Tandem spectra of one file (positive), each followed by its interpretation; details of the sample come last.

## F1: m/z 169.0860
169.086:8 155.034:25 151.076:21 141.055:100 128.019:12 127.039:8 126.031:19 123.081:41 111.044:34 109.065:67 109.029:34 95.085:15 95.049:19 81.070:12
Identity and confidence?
The ion is C9H13O3+. (p = 1.00). RT = 1.5 min.
Peaks: 169.086 precursor | 151.076 C9H11O2+ (H2O lost) | 141.055 C7H9O3+ (C2H4 lost) | 127.039 C6H7O3+ (C3H6 lost) | 126.031 C6H6O3+• | 123.081 C8H11O+ (CH2O2 lost) | 111.044 C6H7O2+ (C3H6O lost) | 109.065 C7H9O+ (C2H4O2 lost) | 109.029 C6H5O2+ (C3H8O lost) | 95.085 C7H11+ (C2H2O3 lost) | 95.049 C6H7O+ (C3H6O2 lost) | 81.070 C6H9+ (C3H4O3 lost)

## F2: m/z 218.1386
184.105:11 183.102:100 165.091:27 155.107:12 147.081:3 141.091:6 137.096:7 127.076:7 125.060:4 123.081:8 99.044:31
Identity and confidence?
C10H20NO4+; most likely C10H16O4 as [M+NH4]+. No structure assigned. (p = 0.99). RT = 1.5 min.
Ranked candidates for C10H16O4 [M+NH4]+: 0.18 6,9-dioxo-decanoic acid, CC(=O)CCC(=O)CCCCC(=O)O | 0.82 not listed
Peaks: 183.102 C10H15O3+ (H2O + NH3 lost) | 165.091 C10H13O2+ (2 H2O + NH3 lost) | 155.107 C9H15O2+ (CH5NO2 lost) | 141.091 C8H13O2+ (C2H7NO2 lost) | 137.096 C9H13O+ (CH7NO3 lost) | 127.076 C7H11O2+ (C3H9NO2 lost) | 125.060 C7H9O2+ (C3H11NO2 lost) | 123.081 C8H11O+ (C2H9NO3 lost) | 99.044 C5H7O2+

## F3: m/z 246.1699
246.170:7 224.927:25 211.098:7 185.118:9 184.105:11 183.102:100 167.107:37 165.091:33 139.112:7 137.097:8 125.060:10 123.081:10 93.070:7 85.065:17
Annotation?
C12H24NO4+; most likely C12H20O4 as [M+NH4]+. No structure assigned. (p = 0.94). RT = 1.5 min.
Peaks: 246.170 precursor | 185.118 C10H17O3+ (C2H7NO lost) | 183.102 C10H15O3+ (C2H9NO lost) | 167.107 C10H15O2+ (C2H9NO2 lost) | 165.091 C10H13O2+ (C2H11NO2 lost) | 139.112 C9H15O+ | 137.097 C9H13O+ | 125.060 C7H9O2+ | 123.081 C8H11O+ | 93.070 C7H9+ | 85.065 C5H9O+

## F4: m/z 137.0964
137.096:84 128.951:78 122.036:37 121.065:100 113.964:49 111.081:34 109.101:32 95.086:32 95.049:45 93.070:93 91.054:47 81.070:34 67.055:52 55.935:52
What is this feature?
The ion is C9H13O+. (p = 1.00). RT = 1.7 min.
Peaks: 137.096 precursor | 121.065 C8H9O+ (CH4 lost) | 111.081 C7H11O+ (C2H2 lost) | 109.101 C8H13+ (CO lost) | 95.086 C7H11+ (C2H2O lost) | 95.049 C6H7O+ (C3H6 lost) | 93.070 C7H9+ (C2H4O lost) | 91.054 C7H7+ (C2H6O lost) | 81.070 C6H9+ (C3H4O lost) | 67.055 C5H7+ (C4H6O lost)

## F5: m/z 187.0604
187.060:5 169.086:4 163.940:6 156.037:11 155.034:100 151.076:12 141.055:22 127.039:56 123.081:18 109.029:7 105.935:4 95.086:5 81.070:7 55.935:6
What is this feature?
C8H11O5+; most likely C8H10O5 as [M+H]+. No structure assigned. (p = 0.96). RT = 1.7 min.
Ranked candidates for C8H10O5 [M+H]+: 0.08 5,6-dimethoxybenzene-1,2,4-triol, COc1c(O)cc(O)c(O)c1OC | 0.07 3,6-dimethoxybenzene-1,2,4-triol, COc1cc(O)c(OC)c(O)c1O (in silico) | 0.04 2,4-dimethoxybenzene-1,3,5-triol, COc1c(O)cc(O)c(OC)c1O | 0.04 4R-Talactone B, COC(=O)CC1=C(O)C(=O)OC1C | 0.77 not listed
Peaks: 187.060 precursor | 155.034 C7H7O4+ (CH4O lost) | 141.055 C7H9O3+ (CH2O2 lost) | 127.039 C6H7O3+ (C2H4O2 lost) | 109.029 C6H5O2+ (C2H6O3 lost) | 81.070 C6H9+

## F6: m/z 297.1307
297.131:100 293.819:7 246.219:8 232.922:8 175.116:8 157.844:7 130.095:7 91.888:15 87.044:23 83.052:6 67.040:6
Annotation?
Unassigned. RT = 1.8 min

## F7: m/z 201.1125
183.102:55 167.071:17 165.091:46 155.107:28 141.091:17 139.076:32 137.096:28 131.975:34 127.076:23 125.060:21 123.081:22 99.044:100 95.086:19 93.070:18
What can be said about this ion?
The ion is C10H17O4+. (p = 1.00). RT = 1.9 min.
Peaks: 183.102 C10H15O3+ (H2O lost) | 167.071 C9H11O3+ (CH6O lost) | 165.091 C10H13O2+ (2 H2O lost) | 155.107 C9H15O2+ (CH2O2 lost) | 141.091 C8H13O2+ (C2H4O2 lost) | 139.076 C8H11O2+ (C2H6O2 lost) | 137.096 C9H13O+ (CH2O2 + H2O lost) | 127.076 C7H11O2+ (C3H6O2 lost) | 125.060 C7H9O2+ (C3H8O2 lost) | 123.081 C8H11O+ (C2H6O3 lost) | 99.044 C5H7O2+ | 95.086 C7H11+ | 93.070 C7H9+

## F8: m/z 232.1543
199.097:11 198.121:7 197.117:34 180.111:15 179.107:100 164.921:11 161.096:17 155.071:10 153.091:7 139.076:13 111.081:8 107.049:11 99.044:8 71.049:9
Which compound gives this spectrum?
C11H22NO4+; most likely C11H18O4 as [M+NH4]+. No structure assigned. (p = 0.94). RT = 1.9 min.
Peaks: 197.117 C11H17O3+ (H2O + NH3 lost) | 179.107 C11H15O2+ (2 H2O + NH3 lost) | 161.096 C11H13O+ (H9NO3 lost) | 155.071 C8H11O3+ (C3H11NO lost) | 153.091 C9H13O2+ (C2H9NO2 lost) | 139.076 C8H11O2+ (C3H11NO2 lost) | 111.081 C7H11O+ | 107.049 C7H7O+ | 99.044 C5H7O2+ | 71.049 C4H7O+

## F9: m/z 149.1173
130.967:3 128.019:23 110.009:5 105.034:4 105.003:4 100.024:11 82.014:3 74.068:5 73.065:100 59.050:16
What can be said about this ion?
C7H17O3+; most likely C7H16O3 as [M+H]+. No structure assigned. Likely class: Organooxygen compounds. (p = 0.98). RT = 1.9 min.
Peaks: 73.065 C4H9O+ (C3H8O2 lost) | 59.050 C3H7O+ (C4H10O2 lost)

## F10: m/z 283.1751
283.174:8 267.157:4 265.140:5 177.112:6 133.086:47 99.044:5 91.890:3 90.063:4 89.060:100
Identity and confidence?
[M+H]+ of Hexaethylene glycol (C12H26O7); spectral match. OCCOCCOCCOCCOCCOCCO. RT = 1.9 min.
Peaks: 283.174 precursor | 177.112 C8H17O4+ (*CCOCCOCCOCCO) | 133.086 C6H13O3+ (*CCOCCOCCO) | 89.060 C4H9O2+ (*CCOCCO)

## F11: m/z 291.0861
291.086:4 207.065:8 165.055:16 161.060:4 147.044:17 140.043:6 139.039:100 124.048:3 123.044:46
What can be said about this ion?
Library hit: epicatechin; C15H14O6; [M+H]+; Oc1cc(O)c2c(c1)OC(c1ccc(O)c(O)c1)C(O)C2. Alternative with the same formula: 3`,4,4`,5,7-Pentahydroxyflavan (Oc1cc(O)c2c(c1)OC(c1ccc(O)c(O)c1)CC2O). Compound class: Phenylpropanoids and polyketides / Flavonoids. RT = 1.9 min.
Peaks: 291.086 precursor | 207.065 C11H11O4+ (C4H4O2 lost) | 165.055 C9H9O3+ | 161.060 C10H9O2+ | 147.044 C9H7O2+ | 139.039 C7H7O3+ | 123.044 C7H7O2+

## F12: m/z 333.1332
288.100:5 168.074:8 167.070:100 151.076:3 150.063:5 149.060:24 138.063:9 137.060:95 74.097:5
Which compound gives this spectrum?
The ion is C18H21O6+. (p = 1.00). RT = 1.9 min.
Peaks: 167.070 C9H11O3+ | 149.060 C9H9O2+ | 137.060 C8H9O2+

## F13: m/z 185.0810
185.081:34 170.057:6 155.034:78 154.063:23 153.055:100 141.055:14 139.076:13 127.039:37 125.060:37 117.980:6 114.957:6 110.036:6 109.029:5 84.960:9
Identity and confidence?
The ion is C9H13O4+. (p = 1.00). RT = 2.0 min.
Peaks: 185.081 precursor | 155.034 C7H7O4+ (C2H6 lost) | 154.063 C8H10O3+• | 153.055 C8H9O3+ (CH4O lost) | 141.055 C7H9O3+ (C2H4O lost) | 139.076 C8H11O2+ (CH2O2 lost) | 127.039 C6H7O3+ (C3H6O lost) | 125.060 C7H9O2+ (C2H4O2 lost) | 109.029 C6H5O2+ (C3H8O2 lost)

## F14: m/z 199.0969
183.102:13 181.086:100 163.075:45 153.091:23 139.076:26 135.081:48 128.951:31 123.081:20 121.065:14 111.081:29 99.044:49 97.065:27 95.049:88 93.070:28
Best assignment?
C10H15O4+; most likely C10H14O4 as [M+H]+. No structure assigned. (p = 0.83). RT = 2.0 min.
Peaks: 181.086 C10H13O3+ (H2O lost) | 163.075 C10H11O2+ (2 H2O lost) | 153.091 C9H13O2+ (CH2O2 lost) | 139.076 C8H11O2+ (C2H4O2 lost) | 135.081 C9H11O+ (CH2O2 + H2O lost) | 123.081 C8H11O+ (C2H4O3 lost) | 121.065 C8H9O+ (C2H6O3 lost) | 111.081 C7H11O+ (C3H4O3 lost) | 99.044 C5H7O2+ | 97.065 C6H9O+ | 95.049 C6H7O+ | 93.070 C7H9+

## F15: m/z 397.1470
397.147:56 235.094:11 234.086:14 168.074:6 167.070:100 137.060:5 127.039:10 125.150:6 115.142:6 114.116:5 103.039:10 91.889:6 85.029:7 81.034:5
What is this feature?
C17H26NaO9+; most likely C17H26O9 as [M+Na]+. No structure assigned. (p = 0.93). RT = 2.1 min.
Peaks: 397.147 precursor | 235.094 C11H16NaO4+ | 234.086 C11H15NaO4+• | 167.070 C9H11O3+ | 137.060 C8H9O2+ | 127.039 C6H7O3+ | 103.039 C4H7O3+ | 85.029 C4H5O2+ | 81.034 C5H5O+

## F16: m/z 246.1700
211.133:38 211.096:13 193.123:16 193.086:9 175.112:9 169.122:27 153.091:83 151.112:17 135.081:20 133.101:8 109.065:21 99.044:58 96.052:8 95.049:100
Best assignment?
C12H24NO4+; most likely C12H20O4 as [M+NH4]+. No structure assigned. (p = 0.97). RT = 2.1 min.
Ranked candidates for C12H20O4 [M+NH4]+: 0.11 CC(=O)CCC(=O)CCCCCCC(=O)O (in silico) | 0.89 not listed
Peaks: 211.133 C12H19O3+ (H2O + NH3 lost) | 193.123 C12H17O2+ (2 H2O + NH3 lost) | 175.112 C12H15O+ (H9NO3 lost) | 169.122 C10H17O2+ (C2H7NO2 lost) | 153.091 C9H13O2+ (C3H11NO2 lost) | 151.112 C10H15O+ (C2H9NO3 lost) | 135.081 C9H11O+ | 133.101 C10H13+ | 109.065 C7H9O+ | 99.044 C5H7O2+ | 95.049 C6H7O+

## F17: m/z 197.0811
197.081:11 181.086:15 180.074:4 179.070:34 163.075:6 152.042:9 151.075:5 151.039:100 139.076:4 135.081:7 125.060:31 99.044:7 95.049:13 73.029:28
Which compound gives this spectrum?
C10H13O4+; most likely C10H12O4 as [M+H]+. No structure assigned. Likely class: Organooxygen compounds. (p = 0.99). RT = 2.1 min.
Ranked candidates for C10H12O4 [M+H]+: 0.12 beta-Hydroxypropiovanillone, COc1cc(C(=O)CCO)ccc1O | 0.88 not listed
Peaks: 197.081 precursor | 179.070 C10H11O3+ (H2O lost) | 151.075 C9H11O2+ (CH2O2 lost) | 151.039 C8H7O3+ (C2H6O lost) | 135.081 C9H11O+ (CH2O3 lost) | 125.060 C7H9O2+ (C3H4O2 lost) | 99.044 C5H7O2+ (C5H6O2 lost) | 95.049 C6H7O+ | 73.029 C3H5O2+

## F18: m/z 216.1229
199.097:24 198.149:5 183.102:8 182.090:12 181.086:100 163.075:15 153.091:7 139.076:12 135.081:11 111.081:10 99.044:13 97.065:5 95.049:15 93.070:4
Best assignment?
C10H18NO4+; most likely C10H14O4 as [M+NH4]+. No structure assigned. (p = 0.99). RT = 2.1 min.
Ranked candidates for C10H14O4 [M+NH4]+: 0.16 1-(2-methyl-5-oxooxolan-2-yl)pentane-1,4-dione, CC(=O)CCC(=O)C1(C)CCC(=O)O1 | 0.03 5-methyl-5-[(5-oxooxolan-2-yl)methyl]oxolan-2-one, CC1(CC2CCC(=O)O2)CCC(=O)O1 | 0.81 not listed
Peaks: 199.097 C10H15O4+ (NH3 lost) | 181.086 C10H13O3+ (H2O + NH3 lost) | 163.075 C10H11O2+ (2 H2O + NH3 lost) | 153.091 C9H13O2+ (CH5NO2 lost) | 139.076 C8H11O2+ (C2H7NO2 lost) | 135.081 C9H11O+ (CH7NO3 lost) | 111.081 C7H11O+ | 99.044 C5H7O2+ | 97.065 C6H9O+ | 95.049 C6H7O+

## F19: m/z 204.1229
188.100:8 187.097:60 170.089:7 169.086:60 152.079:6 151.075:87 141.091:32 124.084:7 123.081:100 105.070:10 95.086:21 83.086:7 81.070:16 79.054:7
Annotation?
The ion is C9H18NO4+. (p = 1.00). RT = 2.1 min.
Peaks: 187.097 C9H15O4+ (NH3 lost) | 169.086 C9H13O3+ (H2O + NH3 lost) | 151.075 C9H11O2+ (2 H2O + NH3 lost) | 141.091 C8H13O2+ (CH5NO2 lost) | 123.081 C8H11O+ (CH7NO3 lost) | 105.070 C8H9+ (CH9NO4 lost) | 95.086 C7H11+ | 83.086 C6H11+ | 81.070 C6H9+ | 79.054 C6H7+

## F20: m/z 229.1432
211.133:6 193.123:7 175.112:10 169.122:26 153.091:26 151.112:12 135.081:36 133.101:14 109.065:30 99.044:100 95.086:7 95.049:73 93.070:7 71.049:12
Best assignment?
C12H21O4+; most likely C12H20O4 as [M+H]+. No structure assigned. (p = 0.96). RT = 2.1 min.
Peaks: 211.133 C12H19O3+ (H2O lost) | 193.123 C12H17O2+ (2 H2O lost) | 175.112 C12H15O+ (3 H2O lost) | 169.122 C10H17O2+ (C2H4O2 lost) | 153.091 C9H13O2+ (C3H8O2 lost) | 151.112 C10H15O+ (C2H6O3 lost) | 135.081 C9H11O+ (C3H10O3 lost) | 133.101 C10H13+ (C2H8O4 lost) | 109.065 C7H9O+ | 99.044 C5H7O2+ | 95.086 C7H11+ | 95.049 C6H7O+ | 93.070 C7H9+ | 71.049 C4H7O+

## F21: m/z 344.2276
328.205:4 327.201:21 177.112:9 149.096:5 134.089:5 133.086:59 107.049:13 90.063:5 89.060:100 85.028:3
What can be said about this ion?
C14H30O8, seen as [M+NH4]+; assigned to heptaethylene glycol, OCCOCCOCCOCCOCCOCCOCCO. Likely class: Organooxygen compounds. (p = 0.95). RT = 2.2 min.
Ranked candidates for C14H30O8 [M+NH4]+: 0.95 heptaethylene glycol, OCCOCCOCCOCCOCCOCCOCCO | 0.05 not listed
Peaks: 327.201 C14H31O8+ (NH3 lost) | 177.112 C8H17O4+ (*CCOCCOCCOCCO) | 149.096 C10H13O+ | 133.086 C6H13O3+ (*CCOCCOCCO) | 107.049 C7H7O+ | 89.060 C4H9O2+ (*CCOCCO)

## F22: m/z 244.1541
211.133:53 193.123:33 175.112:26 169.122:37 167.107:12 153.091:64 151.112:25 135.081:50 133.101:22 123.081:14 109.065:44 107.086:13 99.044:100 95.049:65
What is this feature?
The ion is C12H22NO4+. (p = 0.99). RT = 2.2 min.
Peaks: 169.122 C10H17O2+ (C2H5NO2 lost) | 167.107 C10H15O2+ (C2H7NO2 lost) | 153.091 C9H13O2+ (C3H9NO2 lost) | 151.112 C10H15O+ (C2H7NO3 lost) | 135.081 C9H11O+ | 133.101 C10H13+ | 123.081 C8H11O+ | 109.065 C7H9O+ | 107.086 C8H11+ | 99.044 C5H7O2+ | 95.049 C6H7O+

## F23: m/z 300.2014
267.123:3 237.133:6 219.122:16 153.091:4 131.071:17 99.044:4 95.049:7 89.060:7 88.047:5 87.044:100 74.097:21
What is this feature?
The ion is C12H30NO7+. (p = 0.91). RT = 2.2 min.
Peaks: 237.133 C10H21O6+ (C2H9NO lost) | 219.122 C10H19O5+ (C2H11NO2 lost) | 131.071 C6H11O3+ | 95.049 C6H7O+ | 89.060 C4H9O2+ | 87.044 C4H7O2+

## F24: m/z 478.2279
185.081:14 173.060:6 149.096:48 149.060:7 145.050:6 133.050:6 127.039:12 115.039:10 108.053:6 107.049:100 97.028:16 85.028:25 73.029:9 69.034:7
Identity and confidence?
[M+NH4]+ of C21H32O11: CC(CCc1ccc(O)cc1)OC1OC(COC2OCC(O)(CO)C2O)C(O)C(O)C1O, or an isomer much like it. Likely class: Fatty Acyls. (p = 0.94). RT = 2.2 min.
Ranked candidates for C21H32O11 [M+NH4]+: 0.20 CC(CCc1ccc(O)cc1)OC1OC(COC2OC(CO)C(O)C2O)C(O)C(O)C1O | 0.08 CC(CCc1ccc(O)cc1)OC1OC(COC2OCC(O)(CO)C2O)C(O)C(O)C1O | 0.07 CC(CCc1ccc(O)cc1)OC1OC(COC2OCC(O)C(O)C2O)C(O)C(O)C1O | 0.65 not listed
Peaks: 185.081 C9H13O4+ | 173.060 C11H9O2+ | 149.096 C10H13O+ | 149.060 C9H9O2+ | 145.050 C6H9O4+ | 133.050 C5H9O4+ | 127.039 C6H7O3+ | 115.039 C5H7O3+ | 107.049 C7H7O+ | 97.028 C5H5O2+ | 85.028 C4H5O2+ | 73.029 C3H5O2+ | 69.034 C4H5O+

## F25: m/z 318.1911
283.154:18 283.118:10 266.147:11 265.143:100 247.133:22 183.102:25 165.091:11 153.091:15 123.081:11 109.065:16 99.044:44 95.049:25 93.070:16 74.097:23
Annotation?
The ion is C15H28NO6+. (p = 0.99). RT = 2.2 min.
Peaks: 283.154 C15H23O5+ (H2O + NH3 lost) | 265.143 C15H21O4+ (2 H2O + NH3 lost) | 247.133 C15H19O3+ (H9NO3 lost) | 183.102 C10H15O3+ | 165.091 C10H13O2+ | 153.091 C9H13O2+ | 123.081 C8H11O+ | 109.065 C7H9O+ | 99.044 C5H7O2+ | 95.049 C6H7O+ | 93.070 C7H9+

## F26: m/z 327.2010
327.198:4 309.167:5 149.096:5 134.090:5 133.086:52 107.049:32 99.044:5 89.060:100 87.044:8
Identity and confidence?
C14H30O8, seen as [M+H]+; assigned to heptaethylene glycol, OCCOCCOCCOCCOCCOCCOCCO. (p = 0.96). RT = 2.2 min.
Ranked candidates for C14H30O8 [M+H]+: 0.96 heptaethylene glycol, OCCOCCOCCOCCOCCOCCOCCO | 0.04 not listed
Peaks: 327.198 precursor | 149.096 C10H13O+ | 133.086 C6H13O3+ (*CCOCCOCCO) | 107.049 C7H7O+ | 99.044 C5H7O2+ | 89.060 C4H9O2+ (*CCOCCO) | 87.044 C4H7O2+

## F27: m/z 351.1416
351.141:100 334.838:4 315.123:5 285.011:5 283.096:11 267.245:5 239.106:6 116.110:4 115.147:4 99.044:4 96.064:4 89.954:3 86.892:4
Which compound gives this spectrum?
No annotation. RT = 2.2 min

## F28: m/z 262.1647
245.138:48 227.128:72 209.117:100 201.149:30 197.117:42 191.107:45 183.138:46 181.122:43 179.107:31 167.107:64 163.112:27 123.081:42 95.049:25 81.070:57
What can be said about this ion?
The ion is C12H24NO5+. (p = 1.00). RT = 2.2 min.
Peaks: 245.138 C12H21O5+ (NH3 lost) | 227.128 C12H19O4+ (H2O + NH3 lost) | 209.117 C12H17O3+ (2 H2O + NH3 lost) | 201.149 C11H21O3+ (CH3NO2 lost) | 197.117 C11H17O3+ (CH7NO2 lost) | 191.107 C12H15O2+ (H9NO3 lost) | 183.138 C11H19O2+ (CH5NO3 lost) | 181.122 C11H17O2+ (CH7NO3 lost) | 179.107 C11H15O2+ (CH9NO3 lost) | 167.107 C10H15O2+ (C2H9NO3 lost) | 163.112 C11H15O+ (CH9NO4 lost) | 123.081 C8H11O+ | 95.049 C6H7O+ | 81.070 C6H9+

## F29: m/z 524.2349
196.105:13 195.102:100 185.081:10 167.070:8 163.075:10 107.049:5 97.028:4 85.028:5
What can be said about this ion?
C22H38NO13+; most likely C22H34O13 as [M+NH4]+. No structure assigned. (p = 0.99). RT = 2.2 min.
Peaks: 195.102 C11H15O3+ | 185.081 C9H13O4+ | 167.070 C9H11O3+ | 163.075 C10H11O2+ | 107.049 C7H7O+ | 85.028 C4H5O2+

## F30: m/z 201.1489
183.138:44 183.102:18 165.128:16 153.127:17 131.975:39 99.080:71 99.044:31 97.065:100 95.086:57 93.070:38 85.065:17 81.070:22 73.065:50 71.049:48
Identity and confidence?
The ion is C11H21O3+. (p = 1.00). RT = 2.2 min.
Peaks: 183.138 C11H19O2+ (H2O lost) | 165.128 C11H17O+ (2 H2O lost) | 153.127 C10H17O+ (CH4O2 lost) | 99.080 C6H11O+ | 99.044 C5H7O2+ | 97.065 C6H9O+ | 95.086 C7H11+ | 93.070 C7H9+ | 85.065 C5H9O+ | 81.070 C6H9+ | 73.065 C4H9O+ | 71.049 C4H7O+

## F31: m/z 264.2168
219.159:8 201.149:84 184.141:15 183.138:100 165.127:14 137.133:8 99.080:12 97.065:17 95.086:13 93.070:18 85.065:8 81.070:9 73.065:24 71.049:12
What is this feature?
The ion is C13H30NO4+. (p = 0.91). RT = 2.3 min.
Peaks: 219.159 C11H23O4+ (C2H7N lost) | 201.149 C11H21O3+ (C2H9NO lost) | 183.138 C11H19O2+ (C2H11NO2 lost) | 165.127 C11H17O+ (C2H13NO3 lost) | 137.133 C10H17+ | 99.080 C6H11O+ | 97.065 C6H9O+ | 95.086 C7H11+ | 93.070 C7H9+ | 85.065 C5H9O+ | 81.070 C6H9+ | 73.065 C4H9O+ | 71.049 C4H7O+

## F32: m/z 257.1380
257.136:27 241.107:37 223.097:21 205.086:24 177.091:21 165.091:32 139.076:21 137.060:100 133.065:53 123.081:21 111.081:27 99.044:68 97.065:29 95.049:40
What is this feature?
The ion is C13H21O5+. (p = 1.00). RT = 2.3 min.
Peaks: 257.136 precursor | 241.107 C12H17O5+ (CH4 lost) | 223.097 C12H15O4+ (CH6O lost) | 205.086 C12H13O3+ (CH8O2 lost) | 177.091 C11H13O2+ (C2H8O3 lost) | 165.091 C10H13O2+ (C3H8O3 lost) | 139.076 C8H11O2+ | 137.060 C8H9O2+ | 133.065 C9H9O+ | 123.081 C8H11O+ | 111.081 C7H11O+ | 99.044 C5H7O2+ | 97.065 C6H9O+ | 95.049 C6H7O+

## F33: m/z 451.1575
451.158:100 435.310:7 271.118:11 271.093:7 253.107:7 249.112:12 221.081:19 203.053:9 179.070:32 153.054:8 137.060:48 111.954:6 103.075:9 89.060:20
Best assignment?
C20H28NaO10+; most likely C20H28O10 as [M+Na]+. No structure assigned. (p = 0.94). RT = 2.3 min.
Peaks: 451.158 precursor | 271.118 C13H19O6+ | 253.107 C13H17O5+ | 249.112 C14H17O4+ | 221.081 C12H13O4+ | 203.053 C6H12NaO6+ | 179.070 C10H11O3+ | 153.054 C8H9O3+ | 137.060 C8H9O2+ | 103.075 C5H11O2+ | 89.060 C4H9O2+

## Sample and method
Sample origin: Homo sapiens
Acquired on: Q Exactive
Preparation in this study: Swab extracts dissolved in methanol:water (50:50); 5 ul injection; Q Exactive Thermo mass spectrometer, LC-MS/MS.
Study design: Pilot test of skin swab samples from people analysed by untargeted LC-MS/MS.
Method: Q Exactive, LC-MS/MS
Extract: methanol:water (50:50)
Material: skin swab
Title: CMI Loreal pilot swab samples test
MassIVE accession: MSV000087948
